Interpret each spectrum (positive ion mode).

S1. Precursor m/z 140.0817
large [> 33 %]: 98.0711 [C4H8N3+] 122.0711 [C6H8N3+] 140.0815 [C6H10N3O+ (precursor)]
medium [8–33 %]: 58.0289 [C2H4NO+] 99.0551 [C4H7N2O+]
small [≤ 8 %]: 56.0497 [C3H6N+] 57.0449 [C2H5N2+] 58.0654 59.0605 70.0652 [C4H8N+] 71.0603 72.0807 81.0446 81.0698 82.0651 83.0603 95.0602 [C5H7N2+] 96.0804 97.0647 97.0758 [C5H9N2+] 98.0961 99.0913 111.0914 112.0867 113.0705 116.9717 123.0311 123.0914
Result: Composition C6H10N3O+; not identified further. RT = 10.9 min

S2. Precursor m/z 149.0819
large [> 33 %]: 67.0291 [C3H3N2+] 149.0817 [C7H9N4+ (precursor)]
medium [8–33 %]: 107.0602 [C6H7N2+] 108.0680 [C6H8N2+•] 122.0711 [C6H8N3+]
small [≤ 8 %]: 66.0338 [C4H4N+] 68.0323 68.0494 80.0494 81.0445 105.0699 108.0561 [C5H6N3+] 109.0761 [C6H9N2+] 110.0835 123.0911 133.0754 140.0817
Result: Composition C7H9N4+; not identified further. RT = 10.9 min

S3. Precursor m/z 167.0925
large [> 33 %]: 125.0820 [C5H9N4+]
medium [8–33 %]: 124.0868 [C6H10N3+] 167.0923 [C7H11N4O+ (precursor)]
small [≤ 8 %]: 56.0497 59.0605 70.0068 70.0652 79.0542 83.0602 84.0806 85.0283 85.0759 97.0758 107.0602 107.0854 109.0759 [C6H9N2+] 111.0914 112.0868 121.0643 122.0710 123.0914 125.1063 126.0660 126.0853 126.1023 149.0470 150.0544 150.1023
Result: Likely formula C7H10N4O ([M+H]+, ion C7H11N4O+). Likely class: Organonitrogen compounds. RT = 10.9 min.
Chance of each structure for C7H10N4O [M+H]+: CC(=O)Nc1nc(C)nc(C)n1 (in silico) (6%) | CC(=O)Nc1nnc(C)c(C)n1 (in silico) (5%) | N-[6-(methylamino)pyrimidin-4-yl]acetamide, CNc1cc(NC(C)=O)ncn1 (4%) | something else (85%)

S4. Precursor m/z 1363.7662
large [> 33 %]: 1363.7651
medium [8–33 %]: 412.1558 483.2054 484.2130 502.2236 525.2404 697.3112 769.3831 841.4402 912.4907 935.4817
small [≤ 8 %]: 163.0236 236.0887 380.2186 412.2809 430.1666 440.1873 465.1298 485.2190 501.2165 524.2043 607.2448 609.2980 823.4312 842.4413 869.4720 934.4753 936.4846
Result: Not annotated. RT = 11.0 min

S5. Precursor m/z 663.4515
large [> 33 %]: 383.1395 [C22H24O4P+] 439.2019 [C26H32O4P+] 495.2645 [C30H40O4P+] 551.3273 [C34H48O4P+]
medium [8–33 %]: 57.0701 327.0771 [C18H16O4P+] 440.2056 496.2679 552.3306 607.3894 [C38H56O4P+]
small [≤ 8 %]: 147.1165 251.0456 307.1085 328.0803 384.1431 608.3933 663.4509 [C42H64O4P+ (precursor)]
Result: [M+H]+, C42H63O4P, CC(C)(C)c1ccc(OP(=O)(Oc2ccc(C(C)(C)C)cc2C(C)(C)C)Oc2ccc(C(C)(C)C)cc2C(C)(C)C)c(C(C)(C)C)c1, Tris(2,4-di-tert-butylphenyl)phosphate [level 2]. Compound class: Organic phosphoric acids and derivatives. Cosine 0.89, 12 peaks. RT = 11.2 min

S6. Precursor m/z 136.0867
large [> 33 %]: 136.0865 [C7H10N3+ (precursor)]
medium [8–33 %]: 68.0494 [C4H6N+] 95.0602 [C5H7N2+] 96.0681 109.0759 [C6H9N2+]
small [≤ 8 %]: 54.0341 [C3H4N+] 55.0419 69.0446 [C3H5N2+] 79.0541 [C6H7+] 81.0443 [C4H5N2+] 81.0697 [C6H9+] 82.0652 [C5H8N+] 83.0601 [C4H7N2+] 91.0540 93.0446 [C5H5N2+] 93.0698 94.0523 [C5H6N2+•] 94.0649 [C6H8N+] 96.0554 [C4H6N3+] 107.0854 108.0438 108.0555 [C5H6N3+] 109.0281 110.0717 [C5H8N3+] 118.0647 119.0601 [C7H7N2+] 127.0386 134.0710
Result: Composition C7H10N3+; not identified further. RT = 11.4 min

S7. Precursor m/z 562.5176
large [> 33 %]: 62.0601 [C2H8NO+] 306.2782 [C20H36NO+]
medium [8–33 %]: 307.2834 324.2886 [C20H38NO2+]
small [≤ 8 %]: 67.0542 69.0698 81.0697 83.0853 95.0853 98.0598 109.1009 282.2784 [C18H36NO+] 300.2888 325.2920
Result: Likely formula C36H67NO3 ([M+H]+, ion C36H68NO3+). Likely class: Fatty Acyls. RT = 11.4 min.
Chance of each structure for C36H67NO3 [M+H]+: CCCCCC=CCC=CCCCCCCCC(=O)NCCOC(=O)CCCCCCCCCCCCCCC (in silico) (15%) | N-hexadecanoyl-N-(2-hydroxyethyl)octadeca-9,12-dienamide, CCCCCC=CCC=CCCCCCCCC(=O)N(CCO)C(=O)CCCCCCCCCCCCCCC (7%) | 2-(hexadecanoylamino)ethyl (9Z,12Z)-octadeca-9,12-dienoate, CCCCCC=CCC=CCCCCCCCC(=O)OCCNC(=O)CCCCCCCCCCCCCCC (6%) | something else (72%)

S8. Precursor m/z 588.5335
large [> 33 %]: 62.0601 306.2784 [C20H36NO+]
medium [8–33 %]: 307.2832 308.2939 324.2887 [C20H38NO2+]
small [≤ 8 %]: 67.0543 69.0698 81.0697 [C6H9+] 83.0853 [C6H11+] 95.0853 [C7H11+] 97.1010 98.0598 109.1010 245.2256 309.3023 325.2920 326.3045 588.5360 [C38H70NO3+ (precursor)]
Result: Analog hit: Cer 36:2;O2 | [M+H-H2O]+ | delta +42.0106 | +C2H2O. That gives C38H70NO3+. Treat the relationship as a lead only. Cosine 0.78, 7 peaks. RT = 11.4 min

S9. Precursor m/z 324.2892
large [> 33 %]: 62.0601 [C2H8NO+]
medium [8–33 %]: 67.0542 [C5H7+] 81.0697 [C6H9+] 95.0853 [C7H11+] 324.2880 [C20H38NO2+ (precursor)]
small [≤ 8 %]: 55.0544 57.0702 59.0491 69.0699 [C5H9+] 71.0855 83.0854 [C6H11+] 93.0697 97.0649 105.0700 107.0854 109.1012 [C8H13+] 115.0752 119.0856 121.1008 123.1165 133.1008 135.1167 245.2261 263.2368 276.9966 284.2942 306.2795 [C20H36NO+] 307.2630
Result: Composition C20H38NO2+; not identified further. Likely class: Organonitrogen compounds. RT = 11.5 min

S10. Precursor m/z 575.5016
large [> 33 %]: 57.0701 [C4H9+] 67.0542 [C5H7+] 71.0854 [C5H11+] 81.0697 [C6H9+] 83.0853 [C6H11+] 85.1010 [C6H13+] 95.0853 [C7H11+] 109.1010 [C8H13+] 575.5015 [C37H67O4+ (precursor)]
medium [8–33 %]: 55.0544 [C4H7+] 69.0698 [C5H9+] 79.0540 [C6H7+] 93.0697 [C7H9+] 97.1010 [C7H13+] 107.0851 [C8H11+] 119.0852 [C9H11+] 121.1006 123.1165 [C9H15+] 133.1006 [C10H13+] 135.1164 [C10H15+] 137.1322 [C10H17+] 263.2363 [C18H31O+]
small [≤ 8 %]: 91.0540 [C7H7+] 105.0696 [C8H9+] 147.1164 [C11H15+] 161.1326 [C12H17+] 239.2367 [C16H31O+] 313.2725 [C19H37O3+]
Result: Likely formula C37H68O5 ([M+H-H2O]+, ion C37H67O4+). Likely class: Glycerolipids. RT = 11.5 min

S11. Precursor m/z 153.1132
large [> 33 %]: 95.0602 [C5H7N2+] 111.0798 111.0914 [C6H11N2+] 112.0177 112.0868 [C5H10N3+] 136.0867 [C7H10N3+] 153.1130 [C7H13N4+ (precursor)]
medium [8–33 %]: 59.0605 [C2H7N2+] 68.0495 [C4H6N+] 70.0650 [C4H8N+] 71.0602 [C3H7N2+] 83.0490 83.0602 [C4H7N2+] 85.0759 [C4H9N2+] 89.0017 93.0697 97.0282 97.0758 [C5H9N2+] 98.0070 107.0853 109.0759 [C6H9N2+] 110.0597 110.0710 [C5H8N3+] 111.0200 112.0503 115.0388 125.0960 135.0801
Result: Composition C7H13N4+; not identified further. RT = 11.6 min

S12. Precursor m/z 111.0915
large [> 33 %]: 111.0915 [C6H11N2+ (precursor)]
medium [8–33 %]: 70.0651 [C4H8N+]
small [≤ 8 %]: 54.0341 [C3H4N+] 56.0497 [C3H6N+] 58.0654 [C3H8N+] 68.0494 [C4H6N+] 69.0447 [C3H5N2+] 69.0699 71.0603 [C3H7N2+] 71.0729 81.0446 82.0524 82.0650 [C5H8N+] 83.0602 [C4H7N2+] 84.0807 [C5H10N+] 85.0395 85.0759 [C4H9N2+] 93.0444 94.0650 [C6H8N+] 95.0602 [C5H7N2+] 96.0680
Result: Composition C6H11N2+; not identified further. RT = 11.6 min

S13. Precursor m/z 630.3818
large [> 33 %]: 630.3813 [C31H53N5NaO7+ (precursor)]
medium [8–33 %]: 60.0447 [C2H6NO+]
small [≤ 8 %]: 57.0701 [C4H9+] 59.0437 65.0333 67.0543 [C5H7+] 81.0697 [C6H9+] 83.0855 [C6H11+] 95.0853 [C7H11+] 109.1010 [C8H13+] 182.9273 264.2682 [C18H34N+] 265.2732 282.2805 283.2812 311.3006 324.1904 [C16H26N3O4+] 360.2268 [C20H30N3O3+] 611.5773
Result: Likely formula C31H53N5O7 ([M+Na]+, ion C31H53N5NaO7+). Likely class: Peptidomimetics. This ion alone may not settle the call. RT = 11.7 min

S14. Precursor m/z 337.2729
large [> 33 %]: 67.0542 [C5H7+] 69.0698 [C5H9+] 81.0697 [C6H9+] 83.0853 [C6H11+] 95.0853 [C7H11+] 109.1009 [C8H13+] 337.2725 [C21H37O3+ (precursor)]
medium [8–33 %]: 55.0544 [C4H7+] 57.0336 [C3H5O+] 57.0701 [C4H9+] 79.0540 [C6H7+] 91.0540 [C7H7+] 93.0697 [C7H9+] 97.0645 [C6H9O+] 97.1011 [C7H13+] 105.0696 [C8H9+] 107.0855 [C8H11+] 119.0851 [C9H11+] 121.1007 123.1166 [C9H15+] 133.1012 [C10H13+] 135.1165 [C10H15+] 147.1166 [C11H15+] 149.1319 [C11H17+] 161.1319 [C12H17+] 231.9540 240.9899 263.2356 [C18H31O+]
Result: Composition C21H37O3+; not identified further. RT = 11.7 min

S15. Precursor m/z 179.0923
large [> 33 %]: 137.0819 [C6H9N4+]
medium [8–33 %]: 56.0133 [C2H2NO+] 58.0653 [C3H8N+] 95.0601 [C5H7N2+] 96.0554 [C4H6N3+] 97.0395 [C4H5N2O+] 97.0762 [C5H9N2+] 110.0712 [C5H8N3+] 119.0489 120.0439 [C7H6NO+] 136.0865 [C7H10N3+] 138.0659 [C6H8N3O+] 138.1022 161.0591 162.1024 179.0923 [C8H11N4O+ (precursor)]
small [≤ 8 %]: 56.0497 [C3H6N+] 68.0494 [C4H6N+] 91.0540 111.0914 [C6H11N2+] 120.0538 121.0642 121.0753 [C7H9N2+] 136.0752 138.0546 138.0907 160.0386 161.0810 [C8H9N4+]
Result: Composition C8H11N4O+; not identified further. RT = 11.7 min

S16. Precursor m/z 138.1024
large [> 33 %]: 138.1021 [C7H12N3+ (precursor)]
medium [8–33 %]: 56.0497 [C3H6N+] 95.0601 [C5H7N2+] 97.0759 [C5H9N2+] 120.0442 121.0760 [C7H9N2+]
small [≤ 8 %]: 68.0494 [C4H6N+] 69.0446 [C3H5N2+] 70.0652 [C4H8N+] 80.0492 [C5H6N+] 81.0444 [C4H5N2+] 82.0648 [C5H8N+] 83.0488 83.0600 [C4H7N2+] 94.0647 [C6H8N+] 95.0853 96.0555 [C4H6N3+] 96.0805 [C6H10N+] 97.0396 97.0641 98.0473 98.0963 [C6H12N+] 110.0598 110.0708 [C5H8N3+] 111.0549 111.0918 [C6H11N2+] 112.0866 [C5H10N3+] 122.0710 [C6H8N3+]
Result: Composition C7H12N3+; not identified further. RT = 11.8 min

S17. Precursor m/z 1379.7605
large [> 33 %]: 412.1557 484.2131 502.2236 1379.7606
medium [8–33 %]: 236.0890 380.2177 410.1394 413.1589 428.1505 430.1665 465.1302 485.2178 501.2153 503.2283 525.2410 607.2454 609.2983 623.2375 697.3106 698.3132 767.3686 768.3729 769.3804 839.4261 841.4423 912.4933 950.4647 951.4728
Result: Unknown. RT = 11.8 min

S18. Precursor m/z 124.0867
large [> 33 %]: 124.0867 [C6H10N3+ (precursor)]
medium [8–33 %]: 81.0446 [C4H5N2+] 83.0602 [C4H7N2+]
small [≤ 8 %]: 54.0340 [C3H4N+] 56.0497 [C3H6N+] 68.0495 [C4H6N+] 80.0493 [C5H6N+] 82.0524 82.0650 [C5H8N+] 84.0805 95.0601 [C5H7N2+] 96.0681 97.0759 [C5H9N2+] 107.0601 [C6H7N2+] 108.0805
Result: Composition C6H10N3+; not identified further. RT = 11.9 min

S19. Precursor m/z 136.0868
large [> 33 %]: 136.0869 [C7H10N3+ (precursor)]
medium [8–33 %]: 68.0495 [C4H6N+] 95.0602 [C5H7N2+] 96.0681 109.0759 [C6H9N2+]
small [≤ 8 %]: 54.0341 [C3H4N+] 69.0449 [C3H5N2+] 79.0543 [C6H7+] 80.0494 [C5H6N+] 83.0603 [C4H7N2+] 91.0542 93.0449 [C5H5N2+] 94.0525 94.0650 [C6H8N+] 96.0555 [C4H6N3+] 107.0488 107.0605 [C6H7N2+] 108.0444 108.0553 [C5H6N3+] 108.0680 109.0283 110.0713 [C5H8N3+] 110.0787 118.0652 119.0604 [C7H7N2+] 120.0557 [C6H6N3+] 127.0388 134.0712
Result: Composition C7H10N3+; not identified further. RT = 12.0 min

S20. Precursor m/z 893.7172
large [> 33 %]: 67.0542 [C5H7+] 69.0699 [C5H9+] 79.0541 [C6H7+] 81.0697 [C6H9+] 83.0853 [C6H11+] 93.0697 [C7H9+] 95.0853 [C7H11+] 107.0853 [C8H11+] 109.1010 [C8H13+] 121.1010 277.2156 [C18H29O2+] 309.2781 [C20H37O2+] 311.2936 [C20H39O2+] 613.4803 893.7072
medium [8–33 %]: 71.0855 [C5H11+] 91.0540 [C7H7+] 97.1010 [C7H13+] 99.0803 [C6H11O+] 105.0698 [C8H9+] 119.0853 [C9H11+] 123.1166 [C9H15+] 133.1010 [C10H13+] 135.1165 [C10H15+] 147.1165 [C11H15+] 149.1323 [C11H17+] 161.1321 [C12H17+] 599.5026 [C39H67O4+]
Result: Best ion formula, uncertain: C55H98NaO7+. RT = 12.0 min

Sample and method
Species: Alternaria
MS platform: Q Exactive
This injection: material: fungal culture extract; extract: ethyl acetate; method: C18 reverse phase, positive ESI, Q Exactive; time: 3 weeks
Data set: Chemical and Genetic Fungal Diversity
Tags: LCMS, ALTERNARIA
